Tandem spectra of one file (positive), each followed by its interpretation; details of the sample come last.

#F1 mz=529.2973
70.065 (25, C4H8N+), 86.096 (89, C5H12N+), 183.149 (16, C10H19N2O+), 184.108 (14, C8H14N3O2+), 195.076 (11, C9H11N2O3+), 201.123 (13, C9H17N2O3+), 205.118 (16, C8H17N2O4+), 211.144 (13, C11H19N2O2+), 212.103 (38, C9H14N3O3+), 220.144 (4, C12H18N3O+), 266.150 (23, C13H20N3O3+), 280.165 (7, C14H22N3O3+), 291.134 (4), 297.192 (4), 298.176 (6, C14H24N3O4+), 307.176 (25), 308.160 (75, C15H22N3O4+), 318.146 (4), 318.202 (6, C14H28N3O5+), 325.187 (100), 394.208 (8, C18H28N5O5+), 395.192 (15, C18H27N4O6+), 412.218 (18, C18H30N5O6+), 415.254 (14, C19H35N4O6+), 476.250 (4), 494.260 (10, C23H36N5O7+ loss of H2O + NH3), 511.287 (6, C23H39N6O7+ loss of H2O), 529.298 (28, C23H41N6O8+ precursor)
Assignment: C23H41N6O8+; most likely C23H40N6O8 as [M+H]+. No structure assigned. Class: Polypeptides. Estimated probability 0.97. tR 9.0 min.
Candidates for C23H40N6O8 [M+H]+, with the chance of each: CCC(C)C(NC(=O)C1CCCN1C(=O)C(N)CC(N)=O)C(=O)NC(CO)C(=O)NC(C(=O)O)C(C)C (in silico), p=0.10; none of these, p=0.90

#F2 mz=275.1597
60.045 (3, C2H6NO+), 61.040 (15), 85.040 (18, C3H5N2O+), 87.055 (14, C3H7N2O+), 89.034 (16, C2H5N2O2+), 91.054 (1, C7H7+), 97.101 (4, C7H13+), 107.086 (1, C8H11+), 109.101 (1, C8H13+), 125.096 (9, C8H13O+), 133.101 (3, C10H13+), 135.080 (2, C9H11O+), 137.096 (1, C9H13O+), 151.112 (2, C10H15O+), 161.096 (1, C11H13O+), 168.138 (5, C10H18NO+), 171.101 (2, C9H15O3+), 173.117 (3, C9H17O3+), 178.123 (4, C11H16NO+ loss of CH7NO4), 179.106 (5, C11H15O2+ loss of CH8N2O3), 189.112 (8, C9H17O4+ loss of C3H6N2O), 196.133 (23, C11H18NO2+ loss of CH5NO3), 197.117 (1, C11H17O3+ loss of CH6N2O2), 214.144 (14, C11H20NO3+ loss of CH3NO2), 222.112 (1, C12H16NO3+ loss of 2 H2O + NH3), 239.139 (4, C12H19N2O3+ loss of 2 H2O), 257.149 (2, C12H21N2O4+ loss of H2O), 275.160 (100, C12H23N2O5+ precursor)
Assignment: Tentative composition C12H23N2O5+. Estimated probability 0.54. tR 9.0 min.

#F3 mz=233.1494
60.045 (11, C2H6NO+), 61.040 (23), 72.044 (42, C3H6NO+), 74.060 (3, C3H8NO+), 77.110 (2), 83.086 (5, C6H11+), 85.040 (32, C3H5N2O+), 89.034 (3, C2H5N2O2+), 95.085 (4, C7H11+), 98.024 (8, C4H4NO2+), 103.050 (4, C3H7N2O2+), 115.050 (20, C4H7N2O2+), 154.122 (19, C9H16NO+ loss of CH5NO3), 155.107 (7, C9H15O2+ loss of CH6N2O2), 159.205 (3), 172.133 (16, C9H18NO2+ loss of CH3NO2), 198.111 (3), 198.891 (3), 215.140 (5, C10H19N2O3+ loss of H2O), 233.150 (100, C10H21N2O4+ precursor)
Assignment: Ion formula C10H21N2O4+; adduct and structure open. Estimated probability 0.99. tR 9.0 min.

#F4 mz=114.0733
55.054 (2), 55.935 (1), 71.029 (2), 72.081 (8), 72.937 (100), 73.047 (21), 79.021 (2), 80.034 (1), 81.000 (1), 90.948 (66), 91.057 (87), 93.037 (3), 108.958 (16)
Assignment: Unassigned. tR 9.1 min.

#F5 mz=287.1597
61.040 (4), 70.029 (1), 85.040 (74, C3H5N2O+), 87.055 (1), 99.055 (3, C4H7N2O+), 121.101 (1), 125.096 (1), 139.112 (3, C9H15O+), 145.102 (1), 149.096 (1), 163.112 (3, C11H15O+), 185.117 (6, C10H17O3+), 191.107 (1), 208.134 (5, C12H18NO2+ loss of CH5NO3), 209.116 (7, C12H17O3+ loss of CH6N2O2), 226.143 (1), 251.139 (16, C13H19N2O3+ loss of 2 H2O), 269.149 (19, C13H21N2O4+ loss of H2O), 270.072 (1), 287.160 (100, C13H23N2O5+ precursor)
Assignment: C13H23N2O5+; most likely C13H22N2O5 as [M+H]+. No structure assigned. Estimated probability 0.84. tR 9.2 min.
Candidates for C13H22N2O5 [M+H]+, with the chance of each: O=C(O)CCCCCCCC(C(=O)O)C1CNC(=O)N1 (in silico), p=0.13; none of these, p=0.87

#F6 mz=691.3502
86.096 (100, C5H12N+), 102.055 (13, C4H8NO2+), 132.102 (22, C6H14NO2+), 185.092 (5, C8H13N2O3+), 187.144 (4, C9H19N2O2+), 195.076 (6, C9H11N2O3+), 199.071 (6, C8H11N2O4+), 203.103 (7, C8H15N2O4+), 213.087 (39, C9H13N2O4+), 215.139 (11, C10H19N2O3+), 217.082 (8, C8H13N2O5+), 219.134 (18, C9H19N2O4+), 231.097 (25, C9H15N2O5+), 243.134 (31, C11H19N2O4+), 280.165 (10, C14H22N3O3+), 298.176 (10, C14H24N3O4+), 308.160 (22, C15H22N3O4+), 312.155 (10, C14H22N3O5+), 326.171 (43, C15H24N3O5+), 330.166 (24, C14H24N3O6+), 344.181 (16, C15H26N3O6+), 348.176 (10, C14H26N3O7+), 443.249 (4), 455.213 (10), 473.224 (15), 542.246 (8, C23H36N5O10+), 560.255 (5, C23H38N5O11+), 691.350 (5, C29H51N6O13+ precursor)
Assignment: C29H51N6O13+; most likely C29H50N6O13 as [M+H]+. No structure assigned. Estimated probability 0.98. tR 9.3 min.

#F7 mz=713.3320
92.078 (1), 130.010 (1), 153.128 (1, C10H17O+), 153.141 (1), 229.842 (1), 366.164 (2, C15H25N3NaO6+), 384.934 (1), 405.836 (1), 427.180 (2), 471.210 (3), 495.205 (5), 513.216 (2), 582.237 (7, C23H37N5NaO11+), 584.291 (8, C24H43N5NaO10+), 600.248 (25, C23H39N5NaO12+), 669.308 (2), 695.319 (13), 696.307 (2, C29H47N5NaO13+ loss of NH3), 713.333 (100, C29H50N6NaO13+ precursor)
Assignment: C29H50N6NaO13+; most likely C29H50N6O13 as [M+Na]+. No structure assigned. This ion alone may not settle the call. Estimated probability 0.92. tR 9.4 min.

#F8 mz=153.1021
62.034 (2), 70.942 (3), 70.958 (3), 70.978 (2), 71.024 (2), 93.070 (3), 97.040 (100, C4H5N2O+ loss of C4H8), 107.049 (3), 107.086 (3), 111.044 (2), 111.063 (3), 111.968 (7), 129.979 (6), 130.016 (4), 144.965 (2), 153.102 (82, C8H13N2O+ precursor)
Assignment: Ion formula C8H13N2O+; adduct and structure open. Estimated probability 0.97. tR 9.6 min.

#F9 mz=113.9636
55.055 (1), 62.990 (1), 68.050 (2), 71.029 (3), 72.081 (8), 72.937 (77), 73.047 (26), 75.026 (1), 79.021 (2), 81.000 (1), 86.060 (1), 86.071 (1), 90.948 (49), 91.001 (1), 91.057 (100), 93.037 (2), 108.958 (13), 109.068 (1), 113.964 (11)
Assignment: No confident match or formula. tR 9.7 min.

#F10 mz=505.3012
70.065 (7, C4H8N+), 86.096 (29, C5H12N+), 111.082 (3), 116.071 (52, C5H10NO2+), 136.076 (61, C8H10NO+), 183.150 (4, C10H19N2O+), 199.181 (57, C11H23N2O+), 211.144 (5, C11H19N2O2+), 214.037 (3), 227.175 (77, C12H23N2O2+), 238.737 (3), 243.950 (3), 253.097 (3), 279.134 (100, C14H19N2O4+), 345.216 (6, C20H29N2O3+), 390.239 (10, C21H32N3O4+), 424.300 (3), 467.043 (3), 505.301 (4, C26H41N4O6+ precursor)
Assignment: C26H41N4O6+; most likely C26H40N4O6 as [M+H]+. No structure assigned. Estimated probability 0.99. tR 9.9 min.

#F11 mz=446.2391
86.096 (100, C5H12N+), 92.082 (2), 130.065 (2), 131.118 (45, C6H15N2O+), 159.092 (2), 188.070 (6, C11H10NO2+), 197.128 (1), 205.097 (4), 208.097 (6, C11H14NO3+), 214.154 (6, C10H20N3O2+), 225.101 (1), 225.123 (22, C11H17N2O3+), 242.150 (52, C11H20N3O3+), 270.124 (2), 298.119 (2), 315.145 (10, C16H19N4O3+), 316.129 (9, C16H18N3O4+), 333.156 (5, C16H21N4O4+), 429.215 (1), 446.240 (1, C22H32N5O5+ precursor)
Assignment: C22H32N5O5+; most likely C22H31N5O5 as [M+H]+. No structure assigned. Class: Polypeptides. Estimated probability 0.99. tR 9.9 min.
Candidates for C22H31N5O5 [M+H]+, with the chance of each: CC(C)CC(N)C(=O)NC(CCC(N)=O)C(=O)NC(Cc1c[nH]c2ccccc12)C(=O)O, p=0.43; CCC(C)C(N)C(=O)NC(CCC(N)=O)C(=O)NC(Cc1c[nH]c2ccccc12)C(=O)O, p=0.10; none of these, p=0.47

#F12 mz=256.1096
139.031 (3, C8H8Cl+), 166.042 (4, C9H9ClN+ loss of C4H10O2), 167.050 (3), 184.052 (10, C9H11ClNO+ loss of C4H8O), 205.782 (2), 238.099 (100, C13H17ClNO+ loss of H2O), 256.108 (8, C13H19ClNO2+ precursor)
Assignment: Radafaxine, C13H18ClNO2, [M+H]+, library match (level 2). SMILES CC1NC(C)(C)COC1(O)c1cccc(Cl)c1 The spectrum does not separate it from hydroxybupropion (CC(NC(C)(C)CO)C(=O)c1cccc(Cl)c1). Class: Organoheterocyclic compounds / Oxazinanes. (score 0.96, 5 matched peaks). tR 10.1 min.

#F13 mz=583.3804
70.065 (20, C4H8N+), 84.044 (16, C4H6NO+), 86.096 (28, C5H12N+), 92.082 (3), 101.071 (100, C4H9N2O+), 132.102 (13, C6H14NO2+), 181.098 (4), 199.181 (33, C11H23N2O+), 208.109 (4), 209.092 (9, C10H13N2O3+), 227.175 (29, C12H23N2O2+), 229.155 (64, C11H21N2O3+), 242.151 (8, C11H20N3O3+), 244.203 (3), 301.749 (3), 339.202 (19, C16H27N4O4+), 340.187 (6, C16H26N3O5+), 355.233 (31, C17H31N4O4+), 357.211 (5), 400.346 (2), 534.490 (3), 565.847 (3)
Assignment: C28H51N6O7+; most likely C28H50N6O7 as [M+H]+. No structure assigned. Class: Polypeptides. Estimated probability 0.99. tR 10.2 min.

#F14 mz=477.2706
70.065 (38, C4H8N+), 86.097 (2), 92.080 (2), 187.144 (15, C9H19N2O2+), 215.140 (2), 263.139 (100, C14H19N2O3+)
Assignment: C24H37N4O6+; most likely C24H36N4O6 as [M+H]+. No structure assigned. Estimated probability 0.99. tR 10.2 min.
Candidates for C24H36N4O6 [M+H]+, with the chance of each: CCC(C)C(NC(=O)C(N)C(C)O)C(=O)N1CCCC1C(=O)NC(Cc1ccccc1)C(=O)O (in silico), p=0.07; CCC(C)C(N)C(=O)NC(C(=O)N1CCCC1C(=O)NC(Cc1ccccc1)C(=O)O)C(C)O (in silico), p=0.03; none of these, p=0.90

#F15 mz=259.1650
68.878 (2), 70.029 (3), 137.096 (1), 154.122 (19, C9H16NO+), 168.059 (1), 169.060 (4), 172.133 (8, C9H18NO2+ loss of C3H5NO2), 180.139 (6, C11H18NO+ loss of CH5NO3), 198.149 (5, C11H20NO2+ loss of CH3NO2), 223.122 (3), 223.144 (100, C12H19N2O2+ loss of 2 H2O), 241.155 (58, C12H21N2O3+ loss of H2O), 259.165 (13, C12H23N2O4+ precursor)
Assignment: C12H23N2O4+; most likely C12H22N2O4 as [M+H]+. No structure assigned. Class: Fatty Acyls. Estimated probability 0.90. tR 10.3 min.

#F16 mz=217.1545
60.045 (22, C2H6NO+), 61.040 (4), 71.086 (11, C5H11+), 74.060 (8, C3H8NO+), 83.049 (3, C5H7O+), 83.085 (3, C6H11+), 85.040 (34, C3H5N2O+), 87.055 (30, C3H7N2O+), 92.079 (4), 99.080 (15, C6H11O+), 103.050 (9, C3H7N2O2+), 107.085 (4, C8H11+), 114.128 (15, C7H16N+), 117.066 (3), 123.099 (3), 124.113 (6, C8H14N+ loss of C2H7NO3), 125.087 (2), 125.096 (8, C8H13O+ loss of C2H8N2O2), 128.856 (2), 129.127 (3), 139.112 (2, C9H15O+ loss of CH6N2O2), 142.123 (44, C8H16NO+ loss of C2H5NO2), 156.138 (5, C9H18NO+ loss of CH3NO2), 157.122 (14, C9H17O2+ loss of CH4N2O), 167.094 (2), 168.102 (7, C9H14NO2+ loss of CH7NO), 185.129 (6, C9H17N2O2+ loss of CH4O), 217.155 (100, C10H21N2O3+ precursor)
Assignment: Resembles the [M+NH4]+ spectrum of prima-1 (O=C1C2CCN(CC2)C1(CO)CO, m/z 203.1390); the precursor differs by +CH2. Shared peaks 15, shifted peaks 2. That gives C10H17NO3 ([M+NH4]+). Reads as one more CH2 (methylated form or homolog). The link is tentative. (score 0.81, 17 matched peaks). tR 10.4 min.

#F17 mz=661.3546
70.065 (34, C4H8N+), 74.060 (43, C3H8NO+), 86.096 (6, C5H12N+), 116.070 (2), 157.097 (7, C7H13N2O2+), 169.134 (4), 181.097 (5, C9H13N2O2+), 185.092 (15, C8H13N2O3+), 187.144 (5, C9H19N2O2+), 199.108 (4, C9H15N2O3+), 224.102 (3), 242.113 (8, C10H16N3O4+), 250.119 (12, C12H16N3O3+), 258.145 (5, C11H20N3O4+), 263.139 (86, C14H19N2O3+), 268.129 (100, C12H18N3O4+), 286.140 (55, C12H20N3O5+), 294.180 (3), 312.191 (2), 327.203 (5, C15H27N4O4+), 353.218 (14), 355.196 (3), 363.202 (21), 371.229 (28), 376.224 (5, C20H30N3O4+), 381.213 (57), 399.223 (33, C18H31N4O6+), 661.352 (7, C32H49N6O9+ precursor)
Assignment: C32H49N6O9+; most likely C32H48N6O9 as [M+H]+. No structure assigned. Class: Polypeptides. Estimated probability 0.99. tR 10.4 min.

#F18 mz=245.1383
55.055 (12, C4H7+), 57.034 (9, C3H5O+), 67.055 (6, C5H7+), 69.034 (4, C4H5O+), 70.065 (8), 79.054 (3, C6H7+), 83.085 (10, C6H11+), 92.078 (4), 93.070 (4, C7H9+), 97.101 (49, C7H13+), 107.086 (12, C8H11+), 109.101 (3, C8H13+), 117.071 (2), 120.081 (8), 125.096 (90, C8H13O+), 135.081 (7, C9H11O+), 138.118 (2), 143.107 (7), 153.091 (7, C9H13O2+ loss of C3H8O3), 171.102 (10, C9H15O3+ loss of C3H6O2), 189.112 (100, C9H17O4+ loss of C3H4O), 227.129 (3), 245.139 (97, C12H21O5+ precursor)
Assignment: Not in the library, but it fragments like Diethyl 2-methyl-3-oxosuccinate (CCOC(=O)C(=O)C(C)C(=O)OCC) offset by +42.0470 = +C3H6. 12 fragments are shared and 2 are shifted. Ion C12H21O5+, neutral C12H20O5. Treat the relationship as a lead only. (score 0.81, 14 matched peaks). tR 10.6 min.

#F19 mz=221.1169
79.054 (8, C6H7+), 85.028 (10), 91.054 (8, C7H7+), 92.079 (17), 93.070 (12, C7H9+), 95.049 (14), 117.070 (13), 119.086 (13), 121.065 (48, C8H9O+), 133.101 (12, C10H13+ loss of C3H4O3), 143.086 (16), 157.101 (42, C12H13+ loss of CH2O2 + H2O), 161.096 (94, C11H13O+ loss of C2H4O2), 161.126 (6), 163.075 (8), 174.986 (8), 175.112 (22, C12H15O+ loss of CH2O2), 179.107 (7), 185.096 (37, C13H13O+ loss of 2 H2O), 203.107 (45, C13H15O2+ loss of H2O), 221.117 (100, C13H17O3+ precursor)
Assignment: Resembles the [M+H]+ spectrum of 3-phenyllactic acid (O=C(O)C(O)Cc1ccccc1, m/z 167.0703); the precursor differs by +C4H6. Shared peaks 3, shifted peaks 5. Likely C13H16O3, observed as [M+H]+. The scaffold is a hypothesis. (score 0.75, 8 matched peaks). tR 10.7 min.

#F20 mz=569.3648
70.065 (22, C4H8N+), 73.923 (3), 86.096 (25, C5H12N+), 155.117 (2), 183.148 (2), 196.783 (2), 200.139 (46, C9H18N3O2+), 228.134 (63, C10H18N3O3+), 229.155 (100, C11H21N2O3+), 229.177 (4, C9H21N6O+), 282.181 (3), 341.218 (23, C16H29N4O4+), 342.238 (14, C17H32N3O4+), 347.195 (2)
Assignment: C27H49N6O7+; most likely C27H48N6O7 as [M+H]+. No structure assigned. Class: Polypeptides. Estimated probability 0.97. tR 10.9 min.

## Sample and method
Species: Homo sapiens
Method: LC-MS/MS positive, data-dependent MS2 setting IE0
Material: breast milk
Study: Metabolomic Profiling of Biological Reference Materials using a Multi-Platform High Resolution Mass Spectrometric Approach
